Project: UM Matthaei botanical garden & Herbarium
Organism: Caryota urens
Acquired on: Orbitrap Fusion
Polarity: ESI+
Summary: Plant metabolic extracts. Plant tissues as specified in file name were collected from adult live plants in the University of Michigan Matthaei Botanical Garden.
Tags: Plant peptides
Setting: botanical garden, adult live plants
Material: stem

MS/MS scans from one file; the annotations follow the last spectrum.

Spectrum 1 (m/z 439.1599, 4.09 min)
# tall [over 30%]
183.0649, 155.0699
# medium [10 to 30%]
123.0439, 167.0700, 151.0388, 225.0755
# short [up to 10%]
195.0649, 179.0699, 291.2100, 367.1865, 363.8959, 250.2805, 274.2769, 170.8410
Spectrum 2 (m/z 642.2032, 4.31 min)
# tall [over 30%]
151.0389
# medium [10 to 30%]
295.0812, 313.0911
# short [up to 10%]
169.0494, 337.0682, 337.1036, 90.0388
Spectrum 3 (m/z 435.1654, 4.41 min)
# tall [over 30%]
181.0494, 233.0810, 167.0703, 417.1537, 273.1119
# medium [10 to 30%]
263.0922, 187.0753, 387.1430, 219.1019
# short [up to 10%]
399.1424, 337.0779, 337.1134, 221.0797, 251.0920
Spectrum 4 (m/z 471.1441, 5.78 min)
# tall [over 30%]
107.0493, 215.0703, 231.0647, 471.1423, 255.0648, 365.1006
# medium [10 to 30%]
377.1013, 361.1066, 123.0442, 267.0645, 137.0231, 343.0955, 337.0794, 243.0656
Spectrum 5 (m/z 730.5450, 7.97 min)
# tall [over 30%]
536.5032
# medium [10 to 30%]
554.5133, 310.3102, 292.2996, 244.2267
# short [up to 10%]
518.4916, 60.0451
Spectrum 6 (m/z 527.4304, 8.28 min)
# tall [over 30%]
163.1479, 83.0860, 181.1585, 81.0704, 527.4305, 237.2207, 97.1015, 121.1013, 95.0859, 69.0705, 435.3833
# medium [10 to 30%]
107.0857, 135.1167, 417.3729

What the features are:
1 (439.1599): Likely formula C21H26O10 ([M+H]+, ion C21H27O10+).
Structure candidates for C21H26O10 [M+H]+, most likely first: COc1cc(C(O)C(CO)Oc2c(OC)cc(C(=O)CO)cc2OC)cc(OC)c1O (in silico), p=0.19 | other, p=0.81
2 (642.2032): Assigned ions: 295.0812 C14H15O7+, 151.0389 C8H7O3+. Likely formula C28H32O16 ([M+NH4]+, ion C28H36NO16+).
Structure candidates for C28H32O16 [M+NH4]+, most likely first: COc1cc2ccc1OC1OC(COC(=O)c3ccc(c(OC)c3)OC3OC(COC2=O)C(O)C(O)C3O)C(O)C(O)C1O, p=0.37 | other, p=0.63
3 (435.1654): Likely formula C22H26O9 ([M+H]+, ion C22H27O9+). Likely class: Furanoid lignans.
Structure candidates for C22H26O9 [M+H]+, most likely first: Ciwujiatone, COc1cc(C(=O)C2COC(c3cc(OC)c(O)c(OC)c3)C2CO)cc(OC)c1O, p=0.58 | other, p=0.42
4 (471.1441): Assigned ions: 255.0648 C15H11O4+, 231.0647 C13H11O4+, 215.0703 C13H11O3+, 107.0493 C7H7O+. Likely formula C28H22O7 ([M+H]+, ion C28H23O7+).
Structure candidates for C28H22O7 [M+H]+, most likely first: Scirpusin a, Oc1ccc(C=Cc2cc(O)cc3c2C(c2cc(O)cc(O)c2)C(c2ccc(O)c(O)c2)O3)cc1, p=0.15 | other, p=0.85
5 (730.5450): Fragment formulas: 554.5133 C34H68NO4+, 536.5032 C34H66NO3+. Likely formula C40H75NO10 ([M+H]+, ion C40H76NO10+). Likely class: Sphingolipids.
Structure candidates for C40H75NO10 [M+H]+, most likely first: CCCCCCC=CCCCCCCCCCC(O)C(COC1OC(C(=O)O)C(O)C(O)C1O)NC(=O)C(O)CCCCCCCCCCCC, p=0.45 | other, p=0.55
6 (527.4304): Best ion formula, uncertain: C31H59O6+.
